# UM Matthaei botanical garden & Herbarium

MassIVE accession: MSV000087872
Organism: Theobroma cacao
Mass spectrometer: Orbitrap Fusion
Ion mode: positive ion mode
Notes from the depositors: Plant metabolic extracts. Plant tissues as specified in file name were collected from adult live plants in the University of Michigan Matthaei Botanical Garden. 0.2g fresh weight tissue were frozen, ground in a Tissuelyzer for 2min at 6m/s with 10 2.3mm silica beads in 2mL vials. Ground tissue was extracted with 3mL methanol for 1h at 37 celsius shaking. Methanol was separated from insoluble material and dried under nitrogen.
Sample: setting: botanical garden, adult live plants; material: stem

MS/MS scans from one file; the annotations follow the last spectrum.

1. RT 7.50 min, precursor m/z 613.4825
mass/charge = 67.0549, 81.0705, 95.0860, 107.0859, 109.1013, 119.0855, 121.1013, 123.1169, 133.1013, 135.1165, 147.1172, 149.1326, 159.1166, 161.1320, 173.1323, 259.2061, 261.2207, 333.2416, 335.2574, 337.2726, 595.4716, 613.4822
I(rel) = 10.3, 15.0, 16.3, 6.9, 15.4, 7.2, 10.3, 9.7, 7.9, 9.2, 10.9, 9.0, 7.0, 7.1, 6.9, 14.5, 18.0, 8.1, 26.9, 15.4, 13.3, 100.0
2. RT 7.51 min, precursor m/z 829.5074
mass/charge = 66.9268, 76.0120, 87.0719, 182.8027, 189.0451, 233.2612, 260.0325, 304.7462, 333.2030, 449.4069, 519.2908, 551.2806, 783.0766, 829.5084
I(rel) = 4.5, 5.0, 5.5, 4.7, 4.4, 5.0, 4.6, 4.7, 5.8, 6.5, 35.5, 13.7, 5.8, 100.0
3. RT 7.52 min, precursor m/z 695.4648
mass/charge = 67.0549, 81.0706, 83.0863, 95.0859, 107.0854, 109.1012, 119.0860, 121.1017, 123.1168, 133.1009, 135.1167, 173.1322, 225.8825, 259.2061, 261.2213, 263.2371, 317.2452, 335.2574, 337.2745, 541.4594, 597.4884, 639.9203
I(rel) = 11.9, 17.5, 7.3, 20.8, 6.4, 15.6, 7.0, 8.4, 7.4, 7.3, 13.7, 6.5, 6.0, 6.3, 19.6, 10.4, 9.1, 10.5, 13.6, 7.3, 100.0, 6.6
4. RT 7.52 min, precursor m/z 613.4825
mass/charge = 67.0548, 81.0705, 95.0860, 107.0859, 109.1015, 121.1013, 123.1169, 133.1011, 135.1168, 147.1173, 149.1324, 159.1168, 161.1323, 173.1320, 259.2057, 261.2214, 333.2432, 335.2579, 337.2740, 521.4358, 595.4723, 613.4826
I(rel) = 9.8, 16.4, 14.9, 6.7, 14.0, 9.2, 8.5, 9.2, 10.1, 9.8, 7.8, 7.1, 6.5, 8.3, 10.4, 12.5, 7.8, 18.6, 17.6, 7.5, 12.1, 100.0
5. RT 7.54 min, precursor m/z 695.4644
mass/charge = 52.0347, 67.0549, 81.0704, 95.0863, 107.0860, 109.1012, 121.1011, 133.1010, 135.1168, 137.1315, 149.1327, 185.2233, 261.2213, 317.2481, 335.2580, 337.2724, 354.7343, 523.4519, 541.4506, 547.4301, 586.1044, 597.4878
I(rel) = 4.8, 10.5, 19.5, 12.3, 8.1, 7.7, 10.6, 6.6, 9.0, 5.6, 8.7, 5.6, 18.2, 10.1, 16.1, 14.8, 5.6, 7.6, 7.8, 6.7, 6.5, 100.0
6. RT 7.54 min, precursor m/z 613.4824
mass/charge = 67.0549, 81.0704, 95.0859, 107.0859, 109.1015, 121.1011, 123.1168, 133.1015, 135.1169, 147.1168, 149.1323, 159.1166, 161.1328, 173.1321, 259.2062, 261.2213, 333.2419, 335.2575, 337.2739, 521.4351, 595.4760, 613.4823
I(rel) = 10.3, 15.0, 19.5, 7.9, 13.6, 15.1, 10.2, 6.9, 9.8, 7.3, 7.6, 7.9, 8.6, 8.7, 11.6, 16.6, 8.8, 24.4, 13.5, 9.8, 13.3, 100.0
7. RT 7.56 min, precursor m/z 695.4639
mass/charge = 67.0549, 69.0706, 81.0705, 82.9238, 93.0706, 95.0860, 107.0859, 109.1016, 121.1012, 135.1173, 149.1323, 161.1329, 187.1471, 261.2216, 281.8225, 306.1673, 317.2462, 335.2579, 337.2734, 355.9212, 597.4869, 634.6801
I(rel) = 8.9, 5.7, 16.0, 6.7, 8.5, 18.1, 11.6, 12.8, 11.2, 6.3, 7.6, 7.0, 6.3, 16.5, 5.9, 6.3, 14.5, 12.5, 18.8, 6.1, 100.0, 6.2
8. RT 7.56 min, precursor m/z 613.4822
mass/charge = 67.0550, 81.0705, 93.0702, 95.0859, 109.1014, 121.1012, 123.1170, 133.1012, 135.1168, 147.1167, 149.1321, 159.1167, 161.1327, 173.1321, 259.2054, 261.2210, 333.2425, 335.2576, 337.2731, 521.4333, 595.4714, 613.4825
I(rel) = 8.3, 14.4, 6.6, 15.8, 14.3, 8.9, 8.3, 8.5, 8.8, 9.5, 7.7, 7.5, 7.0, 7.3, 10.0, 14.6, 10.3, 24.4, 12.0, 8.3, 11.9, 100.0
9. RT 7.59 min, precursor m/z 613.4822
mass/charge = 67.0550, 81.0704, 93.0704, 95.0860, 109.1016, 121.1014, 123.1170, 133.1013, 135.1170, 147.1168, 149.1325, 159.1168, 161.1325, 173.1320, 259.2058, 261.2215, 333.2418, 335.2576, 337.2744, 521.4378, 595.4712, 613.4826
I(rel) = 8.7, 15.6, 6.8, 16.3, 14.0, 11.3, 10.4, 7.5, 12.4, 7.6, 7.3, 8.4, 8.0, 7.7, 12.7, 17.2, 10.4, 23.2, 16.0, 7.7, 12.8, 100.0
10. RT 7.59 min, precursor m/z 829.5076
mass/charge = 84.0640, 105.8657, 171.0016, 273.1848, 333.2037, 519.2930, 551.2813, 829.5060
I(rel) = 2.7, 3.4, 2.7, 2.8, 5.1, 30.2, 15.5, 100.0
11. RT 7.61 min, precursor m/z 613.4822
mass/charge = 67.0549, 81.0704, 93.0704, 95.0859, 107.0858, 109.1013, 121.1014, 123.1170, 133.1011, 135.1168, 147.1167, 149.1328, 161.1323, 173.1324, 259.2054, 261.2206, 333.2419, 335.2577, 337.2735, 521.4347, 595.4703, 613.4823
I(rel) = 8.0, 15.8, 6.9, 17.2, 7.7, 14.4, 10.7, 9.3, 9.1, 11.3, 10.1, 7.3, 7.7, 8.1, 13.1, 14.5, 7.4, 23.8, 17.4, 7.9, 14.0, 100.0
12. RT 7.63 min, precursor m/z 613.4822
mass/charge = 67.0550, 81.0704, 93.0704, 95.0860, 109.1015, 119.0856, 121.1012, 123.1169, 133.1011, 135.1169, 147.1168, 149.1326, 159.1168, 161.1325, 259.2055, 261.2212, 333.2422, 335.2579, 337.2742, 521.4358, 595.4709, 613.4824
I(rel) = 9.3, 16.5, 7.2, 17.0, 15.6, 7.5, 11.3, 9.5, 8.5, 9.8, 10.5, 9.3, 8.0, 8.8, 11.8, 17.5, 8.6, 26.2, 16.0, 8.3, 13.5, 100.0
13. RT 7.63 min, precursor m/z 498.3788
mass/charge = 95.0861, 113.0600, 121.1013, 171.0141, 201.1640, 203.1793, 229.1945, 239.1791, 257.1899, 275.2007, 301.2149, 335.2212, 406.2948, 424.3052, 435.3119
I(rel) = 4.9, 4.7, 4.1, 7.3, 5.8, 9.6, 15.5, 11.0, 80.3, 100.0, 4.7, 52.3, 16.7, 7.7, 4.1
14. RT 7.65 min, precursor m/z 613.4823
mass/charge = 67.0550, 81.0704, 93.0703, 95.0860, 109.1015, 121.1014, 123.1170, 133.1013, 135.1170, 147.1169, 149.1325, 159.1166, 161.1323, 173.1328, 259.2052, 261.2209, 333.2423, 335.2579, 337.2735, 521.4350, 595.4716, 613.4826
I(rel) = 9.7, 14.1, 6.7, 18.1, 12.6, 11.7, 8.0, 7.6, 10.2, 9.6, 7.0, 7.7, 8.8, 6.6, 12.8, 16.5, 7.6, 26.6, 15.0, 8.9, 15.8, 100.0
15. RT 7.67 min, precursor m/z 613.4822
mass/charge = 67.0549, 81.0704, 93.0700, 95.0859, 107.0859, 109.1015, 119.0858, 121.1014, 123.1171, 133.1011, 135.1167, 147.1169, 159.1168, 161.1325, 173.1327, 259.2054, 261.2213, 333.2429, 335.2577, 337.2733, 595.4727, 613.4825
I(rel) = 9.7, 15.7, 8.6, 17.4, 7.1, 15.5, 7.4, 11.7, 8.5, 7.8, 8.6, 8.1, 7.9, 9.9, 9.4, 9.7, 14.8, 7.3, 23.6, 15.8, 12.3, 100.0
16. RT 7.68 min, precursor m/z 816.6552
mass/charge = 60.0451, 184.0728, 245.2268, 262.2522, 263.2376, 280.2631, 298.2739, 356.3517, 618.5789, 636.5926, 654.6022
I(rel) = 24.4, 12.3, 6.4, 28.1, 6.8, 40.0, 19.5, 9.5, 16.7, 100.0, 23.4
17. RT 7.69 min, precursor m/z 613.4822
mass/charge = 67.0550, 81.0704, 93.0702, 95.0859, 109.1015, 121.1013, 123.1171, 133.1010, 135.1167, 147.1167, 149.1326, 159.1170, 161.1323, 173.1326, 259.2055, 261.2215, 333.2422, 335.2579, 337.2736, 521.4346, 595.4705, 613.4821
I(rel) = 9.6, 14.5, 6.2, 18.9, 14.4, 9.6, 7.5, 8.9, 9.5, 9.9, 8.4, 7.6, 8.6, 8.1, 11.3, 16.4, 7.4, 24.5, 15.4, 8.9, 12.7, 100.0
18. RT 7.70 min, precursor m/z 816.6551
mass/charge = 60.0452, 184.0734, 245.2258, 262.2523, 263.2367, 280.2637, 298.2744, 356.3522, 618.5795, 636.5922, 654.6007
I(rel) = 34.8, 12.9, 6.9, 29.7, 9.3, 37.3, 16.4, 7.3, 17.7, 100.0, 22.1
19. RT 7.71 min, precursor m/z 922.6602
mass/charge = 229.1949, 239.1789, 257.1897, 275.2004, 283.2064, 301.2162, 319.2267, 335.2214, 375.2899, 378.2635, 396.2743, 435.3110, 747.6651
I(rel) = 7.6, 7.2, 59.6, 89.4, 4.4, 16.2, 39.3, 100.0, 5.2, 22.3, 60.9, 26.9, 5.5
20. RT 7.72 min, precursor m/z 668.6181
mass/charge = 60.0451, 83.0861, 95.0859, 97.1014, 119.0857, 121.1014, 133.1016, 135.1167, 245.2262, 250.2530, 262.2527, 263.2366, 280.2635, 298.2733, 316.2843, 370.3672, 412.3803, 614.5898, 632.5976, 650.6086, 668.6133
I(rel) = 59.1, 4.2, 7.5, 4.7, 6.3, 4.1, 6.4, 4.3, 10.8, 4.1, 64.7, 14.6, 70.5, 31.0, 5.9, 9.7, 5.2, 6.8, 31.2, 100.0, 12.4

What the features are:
1 (613.4825): Composition C39H65O5+; not identified further. Likely class: Glycerolipids.
Annotated peaks: 67.0549 C5H7+; 81.0705 C6H9+; 95.0860 C7H11+; 107.0859 C8H11+; 109.1013 C8H13+; 119.0855 C9H11+; 121.1013 C9H13+; 123.1169 C9H15+; 133.1013 C10H13+; 135.1165 C10H15+; 147.1172 C11H15+; 149.1326 C11H17+; 159.1166 C12H15+; 161.1320 C12H17+; 173.1323 C13H17+; 259.2061 C18H27O+; 261.2207 C18H29O+; 333.2416 C21H33O3+; 335.2574 C21H35O3+; 337.2726 C21H37O3+; 595.4716 C39H63O4+ loss of H2O; 613.4822 C39H65O5+ precursor
2 (829.5074): No confident match or formula.
3 (695.4648): C39H68O8P+; most likely C39H67O8P as [M+H]+. No structure assigned. Likely class: Glycerophospholipids.
Annotated peaks: 67.0549 C5H7+; 81.0706 C6H9+; 83.0863 C6H11+; 95.0859 C7H11+; 107.0854 C8H11+; 109.1012 C8H13+; 119.0860 C9H11+; 121.1017 C9H13+; 123.1168 C9H15+; 133.1009 C10H13+; 135.1167 C10H15+; 173.1322 C13H17+; 259.2061 C18H27O+; 261.2213 C18H29O+; 263.2371 C18H31O+; 335.2574 C21H35O3+; 337.2745 C21H37O3+; 541.4594 C36H61O3+; 597.4884 C39H65O4+ loss of H3PO4
4 (613.4825): Composition C39H65O5+; not identified further. Likely class: Glycerolipids.
Annotated peaks: 67.0548 C5H7+; 81.0705 C6H9+; 95.0860 C7H11+; 107.0859 C8H11+; 109.1015 C8H13+; 121.1013 C9H13+; 123.1169 C9H15+; 133.1011 C10H13+; 135.1168 C10H15+; 147.1173 C11H15+; 149.1324 C11H17+; 159.1168 C12H15+; 161.1323 C12H17+; 173.1320 C13H17+; 259.2057 C18H27O+; 261.2214 C18H29O+; 333.2432 C21H33O3+; 335.2579 C21H35O3+; 337.2740 C21H37O3+; 521.4358 C36H57O2+ loss of C3H8O3; 595.4723 C39H63O4+ loss of H2O; 613.4826 C39H65O5+ precursor
5 (695.4644): C39H68O8P+; most likely C39H67O8P as [M+H]+. No structure assigned. Likely class: Glycerophospholipids.
Annotated peaks: 67.0549 C5H7+; 81.0704 C6H9+; 95.0863 C7H11+; 107.0860 C8H11+; 109.1012 C8H13+; 121.1011 C9H13+; 133.1010 C10H13+; 135.1168 C10H15+; 149.1327 C11H17+; 261.2213 C18H29O+; 317.2481 C21H33O2+; 335.2580 C21H35O3+; 337.2724 C21H37O3+; 523.4519 C36H59O2+; 547.4301 C34H60O3P+; 597.4878 C39H65O4+ loss of H3PO4
6 (613.4824): Composition C39H65O5+; not identified further. Likely class: Glycerolipids.
Annotated peaks: 67.0549 C5H7+; 81.0704 C6H9+; 95.0859 C7H11+; 107.0859 C8H11+; 109.1015 C8H13+; 121.1011 C9H13+; 123.1168 C9H15+; 133.1015 C10H13+; 135.1169 C10H15+; 147.1168 C11H15+; 149.1323 C11H17+; 159.1166 C12H15+; 161.1328 C12H17+; 173.1321 C13H17+; 259.2062 C18H27O+; 261.2213 C18H29O+; 333.2419 C21H33O3+; 335.2575 C21H35O3+; 337.2739 C21H37O3+; 521.4351 C36H57O2+ loss of C3H8O3; 613.4823 C39H65O5+ precursor
7 (695.4639): C39H68O8P+; most likely C39H67O8P as [M+H]+. No structure assigned. Likely class: Glycerophospholipids.
Annotated peaks: 67.0549 C5H7+; 69.0706 C5H9+; 81.0705 C6H9+; 93.0706 C7H9+; 95.0860 C7H11+; 107.0859 C8H11+; 109.1016 C8H13+; 121.1012 C9H13+; 135.1173 C10H15+; 149.1323 C11H17+; 161.1329 C12H17+; 261.2216 C18H29O+; 317.2462 C21H33O2+; 335.2579 C21H35O3+; 337.2734 C21H37O3+; 597.4869 C39H65O4+ loss of H3PO4
8 (613.4822): Composition C39H65O5+; not identified further. Likely class: Glycerolipids.
Annotated peaks: 67.0550 C5H7+; 81.0705 C6H9+; 93.0702 C7H9+; 95.0859 C7H11+; 109.1014 C8H13+; 121.1012 C9H13+; 123.1170 C9H15+; 133.1012 C10H13+; 135.1168 C10H15+; 147.1167 C11H15+; 149.1321 C11H17+; 159.1167 C12H15+; 161.1327 C12H17+; 173.1321 C13H17+; 259.2054 C18H27O+; 261.2210 C18H29O+; 333.2425 C21H33O3+; 335.2576 C21H35O3+; 337.2731 C21H37O3+; 521.4333 C36H57O2+ loss of C3H8O3; 595.4714 C39H63O4+ loss of H2O; 613.4825 C39H65O5+ precursor
9 (613.4822): Composition C39H65O5+; not identified further. Likely class: Glycerolipids.
Annotated peaks: 67.0550 C5H7+; 81.0704 C6H9+; 93.0704 C7H9+; 95.0860 C7H11+; 109.1016 C8H13+; 121.1014 C9H13+; 123.1170 C9H15+; 133.1013 C10H13+; 135.1170 C10H15+; 147.1168 C11H15+; 149.1325 C11H17+; 159.1168 C12H15+; 161.1325 C12H17+; 173.1320 C13H17+; 259.2058 C18H27O+; 261.2215 C18H29O+; 333.2418 C21H33O3+; 335.2576 C21H35O3+; 337.2744 C21H37O3+; 521.4378 C36H57O2+ loss of C3H8O3; 595.4712 C39H63O4+ loss of H2O; 613.4826 C39H65O5+ precursor
10 (829.5076): Unassigned.
11 (613.4822): Composition C39H65O5+; not identified further. Likely class: Glycerolipids.
Annotated peaks: 67.0549 C5H7+; 81.0704 C6H9+; 93.0704 C7H9+; 95.0859 C7H11+; 107.0858 C8H11+; 109.1013 C8H13+; 121.1014 C9H13+; 123.1170 C9H15+; 133.1011 C10H13+; 135.1168 C10H15+; 147.1167 C11H15+; 149.1328 C11H17+; 161.1323 C12H17+; 173.1324 C13H17+; 259.2054 C18H27O+; 261.2206 C18H29O+; 333.2419 C21H33O3+; 335.2577 C21H35O3+; 337.2735 C21H37O3+; 521.4347 C36H57O2+ loss of C3H8O3; 595.4703 C39H63O4+ loss of H2O; 613.4823 C39H65O5+ precursor
12 (613.4822): Composition C39H65O5+; not identified further. Likely class: Glycerolipids.
Annotated peaks: 67.0550 C5H7+; 81.0704 C6H9+; 93.0704 C7H9+; 95.0860 C7H11+; 109.1015 C8H13+; 119.0856 C9H11+; 121.1012 C9H13+; 123.1169 C9H15+; 133.1011 C10H13+; 135.1169 C10H15+; 147.1168 C11H15+; 149.1326 C11H17+; 159.1168 C12H15+; 161.1325 C12H17+; 259.2055 C18H27O+; 261.2212 C18H29O+; 333.2422 C21H33O3+; 335.2579 C21H35O3+; 337.2742 C21H37O3+; 521.4358 C36H57O2+ loss of C3H8O3; 595.4709 C39H63O4+ loss of H2O; 613.4824 C39H65O5+ precursor
13 (498.3788): No confident match or formula.
14 (613.4823): Composition C39H65O5+; not identified further. Likely class: Glycerolipids.
Annotated peaks: 67.0550 C5H7+; 81.0704 C6H9+; 93.0703 C7H9+; 95.0860 C7H11+; 109.1015 C8H13+; 121.1014 C9H13+; 123.1170 C9H15+; 133.1013 C10H13+; 135.1170 C10H15+; 147.1169 C11H15+; 149.1325 C11H17+; 159.1166 C12H15+; 161.1323 C12H17+; 173.1328 C13H17+; 259.2052 C18H27O+; 261.2209 C18H29O+; 333.2423 C21H33O3+; 335.2579 C21H35O3+; 337.2735 C21H37O3+; 521.4350 C36H57O2+ loss of C3H8O3; 595.4716 C39H63O4+ loss of H2O; 613.4826 C39H65O5+ precursor
15 (613.4822): Composition C39H65O5+; not identified further. Likely class: Glycerolipids.
Annotated peaks: 67.0549 C5H7+; 81.0704 C6H9+; 93.0700 C7H9+; 95.0859 C7H11+; 107.0859 C8H11+; 109.1015 C8H13+; 119.0858 C9H11+; 121.1014 C9H13+; 123.1171 C9H15+; 133.1011 C10H13+; 135.1167 C10H15+; 147.1169 C11H15+; 159.1168 C12H15+; 161.1325 C12H17+; 173.1327 C13H17+; 259.2054 C18H27O+; 261.2213 C18H29O+; 333.2429 C21H33O3+; 335.2577 C21H35O3+; 337.2733 C21H37O3+; 595.4727 C39H63O4+ loss of H2O; 613.4825 C39H65O5+ precursor
16 (816.6552): C46H90NO10+; most likely C46H89NO10 as [M+H]+. No structure assigned. Likely class: Sphingolipids.
Annotated peaks: 60.0451 C2H6NO+; 184.0728 C9H12O4+•; 245.2268 C18H29+; 262.2522 C18H32N+; 263.2376 C18H31O+; 280.2631 C18H34NO+; 298.2739 C18H36NO2+; 356.3517 C22H46NO2+; 636.5926 C40H78NO4+; 654.6022 C40H80NO5+
17 (613.4822): Composition C39H65O5+; not identified further. Likely class: Glycerolipids.
Annotated peaks: 67.0550 C5H7+; 81.0704 C6H9+; 93.0702 C7H9+; 95.0859 C7H11+; 109.1015 C8H13+; 121.1013 C9H13+; 123.1171 C9H15+; 133.1010 C10H13+; 135.1167 C10H15+; 147.1167 C11H15+; 149.1326 C11H17+; 159.1170 C12H15+; 161.1323 C12H17+; 173.1326 C13H17+; 259.2055 C18H27O+; 261.2215 C18H29O+; 333.2422 C21H33O3+; 335.2579 C21H35O3+; 337.2736 C21H37O3+; 521.4346 C36H57O2+ loss of C3H8O3; 595.4705 C39H63O4+ loss of H2O; 613.4821 C39H65O5+ precursor
18 (816.6551): C46H90NO10+; most likely C46H89NO10 as [M+H]+. No structure assigned. Likely class: Sphingolipids.
Annotated peaks: 60.0452 C2H6NO+; 184.0734 C9H12O4+•; 245.2258 C18H29+; 262.2523 C18H32N+; 263.2367 C18H31O+; 280.2637 C18H34NO+; 298.2744 C18H36NO2+; 356.3522 C22H46NO2+; 618.5795 C40H76NO3+; 636.5922 C40H78NO4+; 654.6007 C40H80NO5+
19 (922.6602): Unassigned.
20 (668.6181): C41H82NO5+; most likely C41H81NO5 as [M+H]+. No structure assigned.
Annotated peaks: 60.0451 C2H6NO+; 83.0861 C6H11+; 95.0859 C7H11+; 97.1014 C7H13+; 119.0857 C9H11+; 121.1014 C9H13+; 133.1016 C10H13+; 135.1167 C10H15+; 245.2262 C18H29+; 250.2530 C17H32N+; 262.2527 C18H32N+; 263.2366 C18H31O+; 280.2635 C18H34NO+; 298.2733 C18H36NO2+; 316.2843 C18H38NO3+; 370.3672 C23H48NO2+; 412.3803 C25H50NO3+; 614.5898 C41H76NO2+ loss of 3 H2O; 632.5976 C41H78NO3+ loss of 2 H2O; 650.6086 C41H80NO4+ loss of H2O; 668.6133 C41H82NO5+ precursor
